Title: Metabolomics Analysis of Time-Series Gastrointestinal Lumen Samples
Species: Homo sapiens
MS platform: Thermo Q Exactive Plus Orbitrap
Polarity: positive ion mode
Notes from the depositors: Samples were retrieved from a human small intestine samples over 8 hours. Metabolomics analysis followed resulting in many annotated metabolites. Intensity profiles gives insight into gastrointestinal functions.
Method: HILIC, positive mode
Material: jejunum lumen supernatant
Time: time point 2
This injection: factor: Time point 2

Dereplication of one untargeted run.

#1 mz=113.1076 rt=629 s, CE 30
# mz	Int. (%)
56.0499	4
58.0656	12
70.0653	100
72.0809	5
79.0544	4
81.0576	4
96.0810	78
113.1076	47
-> The ion is C6H13N2+.
Annotated peaks: 56.0499 C3H6N+ (C3H7N lost) | 58.0656 C3H8N+ (C3H5N lost) | 70.0653 C4H8N+ (C2H5N lost) | 72.0809 C4H10N+ (C2H3N lost) | 96.0810 C6H10N+ (NH3 lost) | 113.1076 C6H13N2+ precursor

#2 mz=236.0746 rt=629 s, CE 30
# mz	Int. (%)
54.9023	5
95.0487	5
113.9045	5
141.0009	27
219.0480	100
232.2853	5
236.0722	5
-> [M+NH4]+ of C12H10O2S: Diphenylsulfone, O=S(=O)(c1ccccc1)c1ccccc1. Class: Benzene and substituted derivatives.
Annotated peaks: 95.0487 C6H7O+ | 141.0009 C6H5O2S+ (piece *S(=O)(=O)c1ccccc1) | 219.0480 C12H11O2S+ (NH3 lost) | 236.0722 C12H14NO2S+ precursor
Chance of each structure for C12H10O2S [M+NH4]+: Diphenylsulfone, O=S(=O)(c1ccccc1)c1ccccc1 0.95 | other 0.05

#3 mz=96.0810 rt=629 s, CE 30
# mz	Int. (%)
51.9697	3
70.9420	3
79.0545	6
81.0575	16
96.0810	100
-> Likely formula C6H9N ([M+H]+, ion C6H10N+).
Annotated peaks: 79.0545 C6H7+ (NH3 lost) | 96.0810 C6H10N+ precursor
Chance of each structure for C6H9N [M+H]+: 2,5-Dimethyl-1H-pyrrole, Cc1ccc(C)[nH]1 0.47 | 2,4-dimethyl-1H-pyrrole, Cc1c[nH]c(C)c1 0.08 | 2,3-dimethyl-1H-pyrrole, Cc1cc[nH]c1C 0.03 | other 0.42

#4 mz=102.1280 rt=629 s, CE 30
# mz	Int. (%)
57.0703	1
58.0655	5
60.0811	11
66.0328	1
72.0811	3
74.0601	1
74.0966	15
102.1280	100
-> The ion is C6H16N+. Class: Organonitrogen compounds.
Annotated peaks: 57.0703 C4H9+ (C2H7N lost) | 58.0655 C3H8N+ (C3H8 lost) | 60.0811 C3H10N+ (C3H6 lost) | 72.0811 C4H10N+ (C2H6 lost) | 74.0966 C4H12N+ (C2H4 lost) | 102.1280 C6H16N+ precursor

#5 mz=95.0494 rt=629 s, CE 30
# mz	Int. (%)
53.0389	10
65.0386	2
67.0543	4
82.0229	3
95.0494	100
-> The ion is C6H7O+.
Annotated peaks: 53.0389 C4H5+ (C2H2O lost) | 65.0386 C5H5+ (CH2O lost) | 67.0543 C5H7+ (CO lost) | 95.0494 C6H7O+ precursor
Chance of each structure for C6H6O [M+H]+: hexa-2,3,5-trienal, C=CC=C=CC=O 0.14 | 2-ethynylbut-3-enal, C#CC(C=C)C=O 0.08 | other 0.78

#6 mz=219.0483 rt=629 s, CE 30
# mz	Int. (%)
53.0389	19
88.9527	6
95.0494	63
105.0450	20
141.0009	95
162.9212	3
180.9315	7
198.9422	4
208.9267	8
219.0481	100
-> Likely formula C12H10O2S ([M+H]+, ion C12H11O2S+). Class: Benzene and substituted derivatives.
Annotated peaks: 53.0389 C4H5+ | 95.0494 C6H7O+ | 141.0009 C6H5O2S+ (C6H6 lost) | 219.0481 C12H11O2S+ precursor
Chance of each structure for C12H10O2S [M+H]+: Diphenylsulfone, O=S(=O)(c1ccccc1)c1ccccc1 0.47 | other 0.53

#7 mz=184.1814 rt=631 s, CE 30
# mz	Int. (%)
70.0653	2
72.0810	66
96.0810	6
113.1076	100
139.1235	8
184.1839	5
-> The ion is C10H22N3+.
Annotated peaks: 72.0810 C4H10N+ | 96.0810 C6H10N+ (C4H12N2 lost) | 113.1076 C6H13N2+ (C4H9N lost) | 139.1235 C8H15N2+ (C2H7N lost)

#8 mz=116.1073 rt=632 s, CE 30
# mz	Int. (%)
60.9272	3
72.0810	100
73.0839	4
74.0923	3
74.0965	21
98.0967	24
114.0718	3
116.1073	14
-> The ion is C6H14NO+.
Annotated peaks: 72.0810 C4H10N+ (C2H4O lost) | 74.0965 C4H12N+ (C2H2O lost) | 98.0967 C6H12N+ (H2O lost) | 116.1073 C6H14NO+ precursor

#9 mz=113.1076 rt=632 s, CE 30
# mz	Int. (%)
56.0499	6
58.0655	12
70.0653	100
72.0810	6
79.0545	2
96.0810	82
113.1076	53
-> The ion is C6H13N2+.
Annotated peaks: 56.0499 C3H6N+ (C3H7N lost) | 58.0655 C3H8N+ (C3H5N lost) | 70.0653 C4H8N+ (C2H5N lost) | 72.0810 C4H10N+ (C2H3N lost) | 96.0810 C6H10N+ (NH3 lost) | 113.1076 C6H13N2+ precursor

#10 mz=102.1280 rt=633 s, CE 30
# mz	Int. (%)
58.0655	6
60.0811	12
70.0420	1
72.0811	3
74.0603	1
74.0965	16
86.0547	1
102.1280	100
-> The ion is C6H16N+. Class: Organonitrogen compounds.
Annotated peaks: 58.0655 C3H8N+ (C3H8 lost) | 60.0811 C3H10N+ (C3H6 lost) | 72.0811 C4H10N+ (C2H6 lost) | 74.0965 C4H12N+ (C2H4 lost) | 102.1280 C6H16N+ precursor

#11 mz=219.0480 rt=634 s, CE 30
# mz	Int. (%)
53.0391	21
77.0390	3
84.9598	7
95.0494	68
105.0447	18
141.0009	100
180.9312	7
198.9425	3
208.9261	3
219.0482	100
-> Likely formula C12H10O2S ([M+H]+, ion C12H11O2S+). Class: Benzene and substituted derivatives.
Annotated peaks: 53.0391 C4H5+ | 95.0494 C6H7O+ | 141.0009 C6H5O2S+ (C6H6 lost) | 219.0482 C12H11O2S+ precursor
Chance of each structure for C12H10O2S [M+H]+: Diphenylsulfone, O=S(=O)(c1ccccc1)c1ccccc1 0.47 | other 0.53

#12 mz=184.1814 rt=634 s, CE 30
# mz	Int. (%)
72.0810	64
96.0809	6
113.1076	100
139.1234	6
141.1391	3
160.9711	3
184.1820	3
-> The ion is C10H22N3+.
Annotated peaks: 72.0810 C4H10N+ | 96.0809 C6H10N+ (C4H12N2 lost) | 113.1076 C6H13N2+ (C4H9N lost) | 139.1234 C8H15N2+ (C2H7N lost) | 184.1820 C10H22N3+ precursor

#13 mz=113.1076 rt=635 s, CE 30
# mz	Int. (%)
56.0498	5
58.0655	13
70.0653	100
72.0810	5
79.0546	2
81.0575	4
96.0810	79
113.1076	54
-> The ion is C6H13N2+.
Annotated peaks: 56.0498 C3H6N+ (C3H7N lost) | 58.0655 C3H8N+ (C3H5N lost) | 70.0653 C4H8N+ (C2H5N lost) | 72.0810 C4H10N+ (C2H3N lost) | 96.0810 C6H10N+ (NH3 lost) | 113.1076 C6H13N2+ precursor

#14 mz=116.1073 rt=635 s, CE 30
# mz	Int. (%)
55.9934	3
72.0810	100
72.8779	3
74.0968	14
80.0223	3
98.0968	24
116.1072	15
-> The ion is C6H14NO+.
Annotated peaks: 72.0810 C4H10N+ (C2H4O lost) | 74.0968 C4H12N+ (C2H2O lost) | 98.0968 C6H12N+ (H2O lost) | 116.1072 C6H14NO+ precursor

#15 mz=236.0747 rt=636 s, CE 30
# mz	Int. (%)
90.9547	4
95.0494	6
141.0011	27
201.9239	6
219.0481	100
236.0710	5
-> [M+NH4]+ of C12H10O2S: Diphenylsulfone, O=S(=O)(c1ccccc1)c1ccccc1. Class: Benzene and substituted derivatives.
Annotated peaks: 95.0494 C6H7O+ | 141.0011 C6H5O2S+ (piece *S(=O)(=O)c1ccccc1) | 219.0481 C12H11O2S+ (NH3 lost)
Chance of each structure for C12H10O2S [M+NH4]+: Diphenylsulfone, O=S(=O)(c1ccccc1)c1ccccc1 0.95 | other 0.05

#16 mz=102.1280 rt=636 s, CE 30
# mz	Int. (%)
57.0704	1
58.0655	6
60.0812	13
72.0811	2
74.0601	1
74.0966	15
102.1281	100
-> The ion is C6H16N+. Class: Organonitrogen compounds.
Annotated peaks: 58.0655 C3H8N+ (C3H8 lost) | 60.0812 C3H10N+ (C3H6 lost) | 72.0811 C4H10N+ (C2H6 lost) | 74.0966 C4H12N+ (C2H4 lost) | 102.1281 C6H16N+ precursor

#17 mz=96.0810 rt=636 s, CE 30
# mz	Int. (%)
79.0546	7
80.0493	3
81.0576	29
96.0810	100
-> Likely formula C6H9N ([M+H]+, ion C6H10N+).
Annotated peaks: 79.0546 C6H7+ (NH3 lost) | 80.0493 C5H6N+ (CH4 lost) | 96.0810 C6H10N+ precursor
Chance of each structure for C6H9N [M+H]+: 2,5-Dimethyl-1H-pyrrole, Cc1ccc(C)[nH]1 0.47 | 2,4-dimethyl-1H-pyrrole, Cc1c[nH]c(C)c1 0.06 | 2,3-dimethyl-1H-pyrrole, Cc1cc[nH]c1C 0.05 | 3,4-dimethyl-1H-pyrrole, Cc1c[nH]cc1C 0.03 | other 0.39

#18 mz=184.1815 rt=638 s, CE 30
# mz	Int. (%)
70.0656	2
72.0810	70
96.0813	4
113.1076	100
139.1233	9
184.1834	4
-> The ion is C10H22N3+.
Annotated peaks: 72.0810 C4H10N+ | 113.1076 C6H13N2+ (C4H9N lost) | 139.1233 C8H15N2+ (C2H7N lost) | 184.1834 C10H22N3+ precursor

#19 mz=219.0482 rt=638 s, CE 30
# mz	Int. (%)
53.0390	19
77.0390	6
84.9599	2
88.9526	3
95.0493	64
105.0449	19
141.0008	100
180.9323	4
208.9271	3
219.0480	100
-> Likely formula C12H10O2S ([M+H]+, ion C12H11O2S+). Class: Benzene and substituted derivatives.
Annotated peaks: 53.0390 C4H5+ | 77.0390 C6H5+ | 95.0493 C6H7O+ | 141.0008 C6H5O2S+ (C6H6 lost) | 219.0480 C12H11O2S+ precursor
Chance of each structure for C12H10O2S [M+H]+: Diphenylsulfone, O=S(=O)(c1ccccc1)c1ccccc1 0.47 | other 0.53

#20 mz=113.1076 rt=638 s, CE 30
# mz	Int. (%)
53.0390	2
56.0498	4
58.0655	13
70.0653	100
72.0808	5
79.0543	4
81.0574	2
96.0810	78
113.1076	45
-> The ion is C6H13N2+.
Annotated peaks: 58.0655 C3H8N+ (C3H5N lost) | 70.0653 C4H8N+ (C2H5N lost) | 72.0808 C4H10N+ (C2H3N lost) | 96.0810 C6H10N+ (NH3 lost) | 113.1076 C6H13N2+ precursor

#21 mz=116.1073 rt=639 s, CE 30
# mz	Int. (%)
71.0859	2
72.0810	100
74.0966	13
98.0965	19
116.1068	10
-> The ion is C6H14NO+.
Annotated peaks: 72.0810 C4H10N+ (C2H4O lost) | 74.0966 C4H12N+ (C2H2O lost) | 98.0965 C6H12N+ (H2O lost) | 116.1068 C6H14NO+ precursor

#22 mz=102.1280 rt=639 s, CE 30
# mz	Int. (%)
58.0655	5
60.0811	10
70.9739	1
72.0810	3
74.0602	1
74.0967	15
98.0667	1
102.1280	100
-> The ion is C6H16N+. Class: Organonitrogen compounds.
Annotated peaks: 58.0655 C3H8N+ (C3H8 lost) | 60.0811 C3H10N+ (C3H6 lost) | 72.0810 C4H10N+ (C2H6 lost) | 74.0967 C4H12N+ (C2H4 lost) | 102.1280 C6H16N+ precursor

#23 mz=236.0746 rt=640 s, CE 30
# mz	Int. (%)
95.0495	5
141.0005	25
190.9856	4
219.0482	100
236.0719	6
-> [M+NH4]+ of C12H10O2S: Diphenylsulfone, O=S(=O)(c1ccccc1)c1ccccc1. Class: Benzene and substituted derivatives.
Annotated peaks: 95.0495 C6H7O+ | 141.0005 C6H5O2S+ (piece *S(=O)(=O)c1ccccc1) | 219.0482 C12H11O2S+ (NH3 lost) | 236.0719 C12H14NO2S+ precursor
Chance of each structure for C12H10O2S [M+NH4]+: Diphenylsulfone, O=S(=O)(c1ccccc1)c1ccccc1 0.95 | other 0.05

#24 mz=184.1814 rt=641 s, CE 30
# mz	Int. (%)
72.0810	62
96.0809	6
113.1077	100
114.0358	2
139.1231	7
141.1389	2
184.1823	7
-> The ion is C10H22N3+.
Annotated peaks: 72.0810 C4H10N+ | 96.0809 C6H10N+ (C4H12N2 lost) | 113.1077 C6H13N2+ (C4H9N lost) | 139.1231 C8H15N2+ (C2H7N lost) | 184.1823 C10H22N3+ precursor

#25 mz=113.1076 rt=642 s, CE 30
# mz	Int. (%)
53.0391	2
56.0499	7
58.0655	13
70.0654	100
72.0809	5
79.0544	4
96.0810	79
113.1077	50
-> The ion is C6H13N2+.
Annotated peaks: 56.0499 C3H6N+ (C3H7N lost) | 58.0655 C3H8N+ (C3H5N lost) | 70.0654 C4H8N+ (C2H5N lost) | 72.0809 C4H10N+ (C2H3N lost) | 96.0810 C6H10N+ (NH3 lost) | 113.1077 C6H13N2+ precursor

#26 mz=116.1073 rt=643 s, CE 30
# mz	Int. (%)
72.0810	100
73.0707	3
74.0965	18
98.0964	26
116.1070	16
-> The ion is C6H14NO+.
Annotated peaks: 72.0810 C4H10N+ (C2H4O lost) | 74.0965 C4H12N+ (C2H2O lost) | 98.0964 C6H12N+ (H2O lost) | 116.1070 C6H14NO+ precursor

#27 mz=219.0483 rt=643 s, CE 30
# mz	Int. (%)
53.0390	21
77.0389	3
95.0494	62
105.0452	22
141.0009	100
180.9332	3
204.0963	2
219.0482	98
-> Likely formula C12H10O2S ([M+H]+, ion C12H11O2S+). Class: Benzene and substituted derivatives.
Annotated peaks: 53.0390 C4H5+ | 95.0494 C6H7O+ | 141.0009 C6H5O2S+ (C6H6 lost) | 219.0482 C12H11O2S+ precursor
Chance of each structure for C12H10O2S [M+H]+: Diphenylsulfone, O=S(=O)(c1ccccc1)c1ccccc1 0.47 | other 0.53

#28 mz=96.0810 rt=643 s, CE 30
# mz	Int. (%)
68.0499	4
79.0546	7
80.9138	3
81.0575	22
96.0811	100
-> Likely formula C6H9N ([M+H]+, ion C6H10N+).
Annotated peaks: 68.0499 C4H6N+ (C2H4 lost) | 79.0546 C6H7+ (NH3 lost) | 96.0811 C6H10N+ precursor
Chance of each structure for C6H9N [M+H]+: 2,5-Dimethyl-1H-pyrrole, Cc1ccc(C)[nH]1 0.47 | 2,4-dimethyl-1H-pyrrole, Cc1c[nH]c(C)c1 0.06 | 2,3-dimethyl-1H-pyrrole, Cc1cc[nH]c1C 0.05 | 3,4-dimethyl-1H-pyrrole, Cc1c[nH]cc1C 0.03 | other 0.39

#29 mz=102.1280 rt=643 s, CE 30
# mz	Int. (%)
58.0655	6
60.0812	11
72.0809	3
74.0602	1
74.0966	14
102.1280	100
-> The ion is C6H16N+. Class: Organonitrogen compounds.
Annotated peaks: 58.0655 C3H8N+ (C3H8 lost) | 60.0812 C3H10N+ (C3H6 lost) | 72.0809 C4H10N+ (C2H6 lost) | 74.0966 C4H12N+ (C2H4 lost) | 102.1280 C6H16N+ precursor

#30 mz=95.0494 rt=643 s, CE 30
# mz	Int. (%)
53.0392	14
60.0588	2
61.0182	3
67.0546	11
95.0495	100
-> The ion is C6H7O+.
Annotated peaks: 53.0392 C4H5+ (C2H2O lost) | 67.0546 C5H7+ (CO lost) | 95.0495 C6H7O+ precursor
Chance of each structure: 2-ethynylbut-3-enal, C#CC(C=C)C=O as [M+H]+ 0.26 | 2-propa-1,2-dienylcyclopropan-1-one, C=C=CC1CC1=O as [M+H]+ 0.09 | 5-Methylfurfuryl alcohol, Cc1ccc(CO)o1 as [M+H-H2O]+ 0.06 | other 0.59

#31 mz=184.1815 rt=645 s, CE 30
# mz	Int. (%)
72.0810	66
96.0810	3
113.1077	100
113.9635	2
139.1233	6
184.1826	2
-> The ion is C10H22N3+.
Annotated peaks: 72.0810 C4H10N+ | 113.1077 C6H13N2+ (C4H9N lost) | 139.1233 C8H15N2+ (C2H7N lost) | 184.1826 C10H22N3+ precursor

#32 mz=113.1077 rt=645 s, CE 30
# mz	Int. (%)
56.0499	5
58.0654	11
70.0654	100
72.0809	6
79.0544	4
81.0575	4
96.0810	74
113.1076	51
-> The ion is C6H13N2+.
Annotated peaks: 56.0499 C3H6N+ (C3H7N lost) | 58.0654 C3H8N+ (C3H5N lost) | 70.0654 C4H8N+ (C2H5N lost) | 72.0809 C4H10N+ (C2H3N lost) | 96.0810 C6H10N+ (NH3 lost) | 113.1076 C6H13N2+ precursor

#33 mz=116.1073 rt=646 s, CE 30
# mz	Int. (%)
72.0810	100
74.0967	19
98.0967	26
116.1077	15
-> The ion is C6H14NO+.
Annotated peaks: 72.0810 C4H10N+ (C2H4O lost) | 74.0967 C4H12N+ (C2H2O lost) | 98.0967 C6H12N+ (H2O lost) | 116.1077 C6H14NO+ precursor

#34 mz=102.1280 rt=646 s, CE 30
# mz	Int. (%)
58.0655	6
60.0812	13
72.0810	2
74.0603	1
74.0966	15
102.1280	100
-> The ion is C6H16N+. Class: Organonitrogen compounds.
Annotated peaks: 58.0655 C3H8N+ (C3H8 lost) | 60.0812 C3H10N+ (C3H6 lost) | 72.0810 C4H10N+ (C2H6 lost) | 74.0966 C4H12N+ (C2H4 lost) | 102.1280 C6H16N+ precursor

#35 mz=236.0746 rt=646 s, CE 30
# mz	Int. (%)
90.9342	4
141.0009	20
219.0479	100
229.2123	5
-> The ion is C12H14NO2S+.
Annotated peaks: 141.0009 C6H5O2S+ (C6H9N lost) | 219.0479 C12H11O2S+ (NH3 lost)

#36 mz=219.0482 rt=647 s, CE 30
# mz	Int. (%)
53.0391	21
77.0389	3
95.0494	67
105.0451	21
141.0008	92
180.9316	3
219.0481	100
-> Likely formula C12H10O2S ([M+H]+, ion C12H11O2S+). Class: Benzene and substituted derivatives.
Annotated peaks: 53.0391 C4H5+ | 95.0494 C6H7O+ | 141.0008 C6H5O2S+ (C6H6 lost) | 219.0481 C12H11O2S+ precursor
Chance of each structure for C12H10O2S [M+H]+: Diphenylsulfone, O=S(=O)(c1ccccc1)c1ccccc1 0.47 | other 0.53

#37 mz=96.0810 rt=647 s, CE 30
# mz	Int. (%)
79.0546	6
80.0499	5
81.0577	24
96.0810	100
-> Likely formula C6H9N ([M+H]+, ion C6H10N+).
Annotated peaks: 79.0546 C6H7+ (NH3 lost) | 80.0499 C5H6N+ (CH4 lost) | 96.0810 C6H10N+ precursor
Chance of each structure for C6H9N [M+H]+: 2,5-Dimethyl-1H-pyrrole, Cc1ccc(C)[nH]1 0.47 | 2,4-dimethyl-1H-pyrrole, Cc1c[nH]c(C)c1 0.06 | 2,3-dimethyl-1H-pyrrole, Cc1cc[nH]c1C 0.05 | 3,4-dimethyl-1H-pyrrole, Cc1c[nH]cc1C 0.03 | other 0.39

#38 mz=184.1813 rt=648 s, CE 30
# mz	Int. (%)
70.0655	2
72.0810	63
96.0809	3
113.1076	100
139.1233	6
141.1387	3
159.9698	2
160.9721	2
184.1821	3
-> The ion is C10H22N3+.
Annotated peaks: 72.0810 C4H10N+ | 113.1076 C6H13N2+ (C4H9N lost) | 139.1233 C8H15N2+ (C2H7N lost) | 184.1821 C10H22N3+ precursor
